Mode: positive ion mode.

{"id": "F1", "parentMz": 416.2274, "precursorCharge": "1+", "mzs": [81.070, 84.081, 99.044, 102.092, 115.039, 123.117, 124.120, 145.049, 159.065, 176.092, 202.107, 203.111, 216.123, 217.126, 242.138, 416.228], "intensities": [106, 70, 58, 85, 72, 382, 39, 97, 240, 49, 523, 66, 1000, 127, 39, 656], "label": ["C6H9+", "C5H10N+", "C5H7O2+", "C5H12NO+", "C5H7O3+", "", "", "C6H9O4+", "C7H11O4+", "C7H14NO4+", "C9H16NO4+", "", "C10H18NO4+", "", "", "precursor"]}
Result: Likely formula C20H33NO8 ([M+H]+, ion C20H34NO8+). Estimated probability 0.98. tR 2.2 min.
Possible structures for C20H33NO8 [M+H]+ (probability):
COC(=O)CCC(=O)OCCN1C(C)(C)CC(OC(=O)CCC(=O)O)CC1(C)C (in silico), p=0.17
not listed, p=0.83

{"id": "F2", "parentMz": 184.1695, "precursorCharge": "1+", "mzs": [81.071, 82.074, 84.960, 95.086, 123.117, 124.120, 153.054, 184.170], "intensities": [500, 38, 69, 105, 1000, 109, 37, 83], "label": ["C6H9+", "", "", "C7H11+", "", "", "", "precursor"]}
Result: Composition C11H22NO+; not identified further. Estimated probability 0.98. tR 2.2 min.

{"id": "F3", "parentMz": 286.2010, "precursorCharge": "1+", "mzs": [75.064, 81.071, 83.074, 90.977, 95.087, 100.076, 101.081, 102.092, 111.046, 113.061, 115.039, 123.117, 124.122, 138.130, 143.096, 145.050, 156.138, 157.142, 158.966, 193.141, 202.108, 220.938], "intensities": [196, 144, 62, 170, 57, 1000, 57, 168, 54, 53, 207, 677, 76, 47, 61, 80, 937, 125, 54, 94, 217, 64], "label": ["", "", "", "", "", "C5H10NO+", "", "C5H12NO+", "", "", "C5H7O3+", "", "", "", "", "C6H9O4+", "C9H18NO+", "", "", "", "C9H16NO4+", ""]}
Result: Composition C15H28NO4+; not identified further. Estimated probability 0.99. tR 2.4 min.

{"id": "F4", "parentMz": 217.1068, "precursorCharge": "1+", "mzs": [83.050, 85.065, 89.060, 101.060, 111.044, 112.048, 127.075, 129.055, 155.070, 156.074, 173.081, 174.084, 199.096, 217.107], "intensities": [141, 31, 134, 155, 660, 46, 54, 207, 1000, 101, 940, 102, 106, 806], "label": ["C5H7O+", "", "C4H9O2+", "C5H9O2+", "C6H7O2+", "", "C7H11O2+", "C6H9O3+", "C8H11O3+", "", "C8H13O4+", "", "C10H15O4+", "precursor"]}
Result: Composition C10H17O5+; not identified further. Estimated probability 0.99. tR 2.4 min.

{"id": "F5", "parentMz": 234.1334, "precursorCharge": "1+", "mzs": [89.060, 99.987, 101.061, 111.044, 117.998, 129.056, 155.070, 173.081, 174.084, 199.097, 206.979, 217.107, 218.111], "intensities": [51, 71, 39, 209, 52, 72, 315, 467, 57, 69, 31, 1000, 137], "label": ["C4H9O2+", "", "", "C6H7O2+", "", "", "C8H11O3+", "C8H13O4+", "", "C10H15O4+", "", "C10H17O5+", ""]}
Result: Composition C10H20NO5+; not identified further. Estimated probability 1.00. tR 2.4 min.

{"id": "F6", "parentMz": 344.2435, "precursorCharge": "1+", "mzs": [81.071, 84.081, 90.092, 102.092, 115.039, 123.042, 123.117, 124.120, 130.123, 131.126, 156.138, 168.102, 344.243], "intensities": [94, 66, 94, 52, 58, 46, 298, 33, 1000, 86, 48, 52, 525], "label": ["C6H9+", "C5H10N+", "C4H12NO+", "C5H12NO+", "C5H7O3+", "", "", "", "C7H16NO+", "", "C9H18NO+", "C9H14NO2+", "precursor"]}
Result: Likely formula C18H33NO5 ([M+H]+, ion C18H34NO5+). Estimated probability 0.93. tR 2.5 min.

{"id": "F7", "parentMz": 430.2434, "precursorCharge": "1+", "mzs": [81.070, 84.081, 99.044, 101.024, 102.092, 123.117, 124.120, 129.055, 145.050, 173.081, 190.107, 202.107, 230.139, 231.142, 256.154, 430.243], "intensities": [95, 76, 63, 77, 84, 333, 38, 70, 45, 218, 46, 221, 1000, 140, 47, 517], "label": ["C6H9+", "C5H10N+", "C5H7O2+", "C4H5O3+", "C5H12NO+", "", "", "C6H9O3+", "C6H9O4+", "C8H13O4+", "C8H16NO4+", "C9H16NO4+", "C11H20NO4+", "", "C13H22NO4+", "precursor"]}
Result: Likely formula C21H35NO8 ([M+H]+, ion C21H36NO8+). Estimated probability 0.93. tR 2.5 min.
Possible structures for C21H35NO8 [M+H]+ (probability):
CCOC(=O)CCC(=O)OCCN1C(C)(C)CC(OC(=O)CCC(=O)O)CC1(C)C (in silico), p=0.20
not listed, p=0.80

{"id": "F8", "parentMz": 416.2271, "precursorCharge": "1+", "mzs": [81.071, 84.081, 95.087, 99.045, 102.092, 103.076, 115.040, 123.117, 124.122, 140.143, 141.149, 145.052, 159.067, 160.070, 202.111, 216.127, 217.130, 416.227], "intensities": [110, 82, 9, 16, 9, 22, 10, 226, 13, 125, 9, 49, 141, 8, 38, 77, 11, 1000], "label": ["C6H9+", "C5H10N+", "", "C5H7O2+", "C5H12NO+", "C5H11O2+", "C5H7O3+", "", "", "C9H18N+", "", "", "C10H9NO+•", "", "", "", "", "precursor"]}
Result: Likely formula C20H33NO8 ([M+H]+, ion C20H34NO8+). Estimated probability 0.96. tR 2.6 min.
Possible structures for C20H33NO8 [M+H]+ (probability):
COC(=O)CCC(=O)OCCN1C(C)(C)CC(OC(=O)CCC(=O)O)CC1(C)C (in silico), p=0.18
not listed, p=0.82

{"id": "F9", "parentMz": 299.1486, "precursorCharge": "1+", "mzs": [81.071, 83.050, 85.029, 87.045, 99.045, 102.092, 103.039, 107.086, 108.089, 111.044, 115.041, 119.086, 123.117, 129.055, 130.059, 135.081, 136.084, 140.107, 145.051, 147.065, 159.067, 165.076, 193.139, 202.107, 216.127], "intensities": [53, 273, 216, 100, 104, 92, 82, 552, 49, 277, 36, 66, 110, 480, 36, 1000, 120, 131, 32, 261, 33, 166, 70, 107, 34], "label": ["C6H9+", "C5H7O+", "C4H5O2+", "C4H7O2+", "C5H7O2+", "", "C4H7O3+", "C8H11+", "", "C6H7O2+", "", "C9H11+", "", "C6H9O3+", "", "C9H11O+", "", "", "", "C6H11O4+", "", "C6H13O5+", "", "", ""]}
Result: Likely formula C15H22O6 ([M+H]+, ion C15H23O6+). Estimated probability 0.95. tR 2.7 min.
Possible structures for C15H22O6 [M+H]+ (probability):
Cc1ccc(C2OCC(O)C(C(O)C(O)CO)O2)cc1C, p=0.14
Cc1ccc(C2OC(CO)C(O)C(C(O)CO)O2)cc1C, p=0.08
Cc1ccc(C2OCC(O)C(C(O)C(O)CO)O2)c(C)c1, p=0.06
not listed, p=0.72

{"id": "F10", "parentMz": 272.1855, "precursorCharge": "1+", "mzs": [81.071, 84.081, 95.086, 113.060, 115.039, 123.117, 124.120, 133.050, 232.932, 239.127, 272.185], "intensities": [271, 75, 63, 38, 226, 1000, 129, 76, 41, 33, 171], "label": ["C6H9+", "C5H10N+", "C7H11+", "", "C5H7O3+", "", "", "C5H9O4+", "", "", "precursor"]}
Result: Composition C14H26NO4+; not identified further. Estimated probability 1.00. tR 2.7 min.

{"id": "F11", "parentMz": 183.0783, "precursorCharge": "1+", "mzs": [98.985, 113.964, 123.044, 127.016, 131.974, 141.959, 155.047, 159.969], "intensities": [1000, 197, 32, 412, 80, 32, 138, 47], "label": ["H4O4P+", "", "", "C2H8O4P+", "", "", "C4H12O4P+", ""]}
Result: Best structure, with high confidence: Triethyl phosphate, CCOP(=O)(OCC)OCC (C6H15O4P, [M+H]+). Class: Organic phosphoric acids and derivatives. Estimated probability 0.97. tR 2.8 min.
Possible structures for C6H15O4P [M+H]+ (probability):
Triethyl phosphate, CCOP(=O)(OCC)OCC, p=0.97
not listed, p=0.03

{"id": "F12", "parentMz": 354.2848, "precursorCharge": "1+", "mzs": [99.081, 115.076, 117.091, 118.095, 175.133, 176.139, 183.029, 233.175, 307.120, 308.903, 309.227, 310.231], "intensities": [40, 81, 1000, 96, 407, 65, 49, 106, 63, 44, 624, 130], "label": ["", "C6H11O2+", "C6H13O2+", "", "C9H19O3+", "", "", "", "", "", "C15H33O6+", ""]}
Result: Likely formula C17H36O6 ([M+NH4]+, ion C17H40NO6+). Class: Organooxygen compounds. Estimated probability 0.96. tR 2.9 min.
Possible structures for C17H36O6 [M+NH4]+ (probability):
CCOCC(C)OCC(C)OCC(C)OCC(C)OCC(C)O, p=0.43
CCOC(C)COC(C)COC(C)COC(C)COC(C)CO, p=0.11
CCOCCCOCCCOCCCOCCCOCCCO (in silico), p=0.03
not listed, p=0.43

{"id": "F13", "parentMz": 286.1646, "precursorCharge": "1+", "mzs": [81.070, 86.061, 87.064, 100.076, 112.076, 123.117, 124.120, 168.138, 169.142, 286.165], "intensities": [112, 583, 33, 42, 95, 1000, 113, 255, 36, 167], "label": ["C6H9+", "C4H8NO+", "", "C5H10NO+", "C6H10NO+", "", "", "C10H18NO+", "", "precursor"]}
Result: Likely formula C14H23NO5 ([M+H]+, ion C14H24NO5+). Estimated probability 0.98. tR 3.0 min.
Possible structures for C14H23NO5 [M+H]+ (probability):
CC1(C)CC(OC(=O)CCC(=O)O)CC(C)(C)N1C=O (in silico), p=0.21
not listed, p=0.79

{"id": "F14", "parentMz": 286.2009, "precursorCharge": "1+", "mzs": [81.071, 84.082, 86.061, 93.071, 95.086, 97.066, 101.024, 123.117, 124.121, 129.055, 147.067, 168.140, 207.140, 223.136, 226.898, 241.146, 286.202], "intensities": [223, 66, 178, 32, 30, 41, 63, 1000, 54, 205, 99, 54, 36, 40, 41, 55, 213], "label": ["C6H9+", "C5H10N+", "C4H8NO+", "", "", "C6H9O+", "C4H5O3+", "", "", "C6H9O3+", "", "", "", "", "", "", "precursor"]}
Result: Composition C15H28NO4+; not identified further. Estimated probability 0.96. tR 3.0 min.

{"id": "F15", "parentMz": 213.1123, "precursorCharge": "1+", "mzs": [83.087, 84.960, 88.077, 95.087, 97.066, 107.086, 109.103, 111.082, 121.101, 123.082, 123.119, 125.096, 126.101, 137.098, 149.133, 153.091, 154.094, 158.930, 176.941, 177.129, 194.952, 195.141, 204.933, 213.112], "intensities": [38, 128, 51, 42, 38, 67, 61, 69, 125, 46, 39, 253, 32, 78, 56, 1000, 118, 61, 123, 33, 42, 38, 64, 132], "label": ["", "", "", "", "", "C8H11+", "", "", "C9H13+", "", "", "C8H13O+", "", "", "", "C9H13O2+", "", "", "", "", "", "", "", "precursor"]}
Result: Composition C11H17O4+; not identified further. May be an in-source fragment. Estimated probability 0.97. tR 3.4 min.

{"id": "F16", "parentMz": 183.1015, "precursorCharge": "1+", "mzs": [79.055, 81.070, 83.087, 84.960, 85.065, 90.948, 93.070, 95.050, 95.086, 105.034, 109.065, 110.068, 111.081, 113.964, 116.974, 117.980, 123.046, 123.082, 123.118, 125.060, 127.075, 131.974, 141.959, 155.070, 156.076, 159.969, 173.081, 183.102], "intensities": [59, 323, 41, 104, 186, 66, 44, 68, 53, 50, 563, 47, 113, 728, 42, 54, 65, 73, 35, 53, 325, 340, 129, 1000, 110, 180, 64, 43], "label": ["C6H7+", "C6H9+", "", "", "C5H9O+", "", "C7H9+", "C6H7O+", "C7H11+", "C7H5O+", "C7H9O+", "", "C7H11O+", "", "", "", "", "", "", "C7H9O2+", "C7H11O2+", "", "", "C8H11O3+", "", "", "", "precursor"]}
Result: Composition C10H15O3+; not identified further. Estimated probability 0.99. tR 3.4 min.

{"id": "F17", "parentMz": 300.1803, "precursorCharge": "1+", "mzs": [81.071, 86.061, 87.064, 100.076, 112.076, 115.039, 123.117, 124.120, 168.138, 169.142, 300.180], "intensities": [121, 656, 41, 51, 127, 42, 1000, 106, 380, 48, 70], "label": ["C6H9+", "C4H8NO+", "", "C5H10NO+", "C6H10NO+", "C5H7O3+", "", "", "C10H18NO+", "", "precursor"]}
Result: Composition C15H26NO5+; not identified further. Estimated probability 1.00. tR 3.7 min.

{"id": "F18", "parentMz": 151.0753, "precursorCharge": "1+", "mzs": [91.055, 105.070, 107.086, 108.089, 109.065, 111.044, 133.065, 151.075], "intensities": [119, 130, 1000, 100, 89, 37, 57, 111], "label": ["C7H7+", "C8H9+", "C8H11+", "", "C7H9O+", "", "C9H9O+", "precursor"]}
Result: Likely formula C9H10O2 ([M+H]+, ion C9H11O2+). Class: Benzene and substituted derivatives. Estimated probability 0.97. tR 3.7 min.
Possible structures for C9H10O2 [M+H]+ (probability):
3,4-Dimethylbenzoic acid, Cc1ccc(C(=O)O)cc1C, p=0.23
Hydrocinnamic acid, O=C(O)CCc1ccccc1, p=0.09
3,5-dimethylbenzoic acid, Cc1cc(C)cc(C(=O)O)c1, p=0.08
2,3-dimethylbenzoic acid, Cc1cccc(C(=O)O)c1C, p=0.07
2,4-dimethylbenzoic acid, Cc1ccc(C(=O)O)c(C)c1, p=0.05
not listed, p=0.48

{"id": "F19", "parentMz": 278.1902, "precursorCharge": "1+", "mzs": [84.081, 91.055, 92.058, 105.070, 106.074, 117.070, 118.073, 129.070, 141.070, 149.023, 155.085, 178.078, 179.085, 191.085, 192.089, 193.101, 204.093, 205.101, 218.109, 219.112, 233.132, 234.136, 278.190], "intensities": [95, 383, 33, 305, 30, 297, 38, 33, 15, 24, 97, 29, 38, 165, 37, 18, 23, 72, 79, 21, 455, 111, 1000], "label": ["C5H10N+", "C7H7+", "", "C8H9+", "", "C9H9+", "", "C10H9+", "", "", "C12H11+", "", "C14H11+", "C15H11+", "", "C15H13+", "", "C16H13+", "C17H14+•", "", "C18H17+", "", "precursor"]}
Result: Composition C20H24N+; not identified further. Class: Dibenzocycloheptenes. Estimated probability 1.00. tR 3.7 min.

{"id": "F20", "parentMz": 232.1542, "precursorCharge": "1+", "mzs": [83.050, 84.961, 91.055, 101.060, 105.070, 111.044, 112.898, 117.071, 129.055, 147.065, 155.075, 155.088, 158.929, 174.129, 176.940, 178.079, 183.961, 191.088, 192.090, 197.119, 204.095, 204.936, 205.102, 215.128, 216.133, 218.109], "intensities": [41, 118, 601, 343, 297, 449, 31, 170, 391, 360, 30, 132, 36, 38, 53, 43, 32, 165, 32, 60, 47, 47, 184, 1000, 85, 208], "label": ["C5H7O+", "", "C7H7+", "C5H9O2+", "C8H9+", "C6H7O2+", "", "", "C6H9O3+", "C6H11O4+", "", "", "", "", "", "", "", "", "", "", "", "", "", "C11H19O4+", "", ""]}
Result: Composition C11H22NO4+; not identified further. Estimated probability 0.98. tR 3.7 min.

{"id": "F21", "parentMz": 244.1905, "precursorCharge": "1+", "mzs": [81.071, 83.086, 95.086, 97.102, 107.086, 121.101, 163.148, 173.133, 180.175, 181.159, 181.178, 198.185, 208.170, 226.180, 227.183], "intensities": [78, 70, 68, 45, 57, 51, 140, 34, 253, 60, 43, 53, 47, 1000, 180], "label": ["C6H9+", "C6H11+", "C7H11+", "C7H13+", "C8H11+", "C9H13+", "C12H19+", "", "C12H22N+", "C12H21O+", "", "C12H24NO+", "C13H22NO+", "C13H24NO2+", ""]}
Result: Likely formula C13H25NO3 ([M+H]+, ion C13H26NO3+). Class: Fatty Acyls. Estimated probability 0.97. tR 3.8 min.
Possible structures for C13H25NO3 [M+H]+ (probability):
13-amino-13-oxotridecanoic acid, NC(=O)CCCCCCCCCCCC(=O)O (in silico), p=0.21
not listed, p=0.79

{"id": "F22", "parentMz": 226.1796, "precursorCharge": "1+", "mzs": [79.055, 81.071, 83.086, 90.977, 93.070, 95.086, 97.065, 97.102, 100.076, 107.086, 109.102, 111.081, 114.092, 121.101, 123.118, 124.112, 125.096, 135.117, 138.128, 163.148, 164.154, 173.133, 180.175, 181.161, 181.180, 198.185, 208.170, 226.180], "intensities": [59, 256, 249, 62, 114, 248, 74, 170, 59, 197, 64, 67, 64, 168, 45, 82, 51, 52, 61, 338, 45, 92, 659, 143, 85, 99, 64, 1000], "label": ["C6H7+", "C6H9+", "C6H11+", "", "C7H9+", "C7H11+", "C6H9O+", "C7H13+", "C5H10NO+", "C8H11+", "C8H13+", "C7H11O+", "C6H12NO+", "C9H13+", "", "C8H14N+", "C8H13O+", "C10H15+", "C9H16N+", "C12H19+", "", "C13H17+", "C12H22N+", "", "", "", "C13H22NO+", "precursor"]}
Result: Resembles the [M+H-H2O]+ spectrum of Brassylic acid (O=C(O)CCCCCCCCCCCC(=O)O, m/z 227.1642); the precursor differs by +HN -O. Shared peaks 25, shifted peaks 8. That gives C13H24NO2+. Suggests O replaced by NH (such as acid to amide). The formula is firmer than the structure. Co-elutes with F21, which gives this ion as a fragment: possibly formed in the source. tR 3.8 min.

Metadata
Listed for the study as a whole: Homo sapiens, environmental samples
Instrument: Orbitrap (Q-Exactive)
Preparation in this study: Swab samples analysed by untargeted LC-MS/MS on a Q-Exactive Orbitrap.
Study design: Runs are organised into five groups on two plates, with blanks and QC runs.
Material: swab
Repository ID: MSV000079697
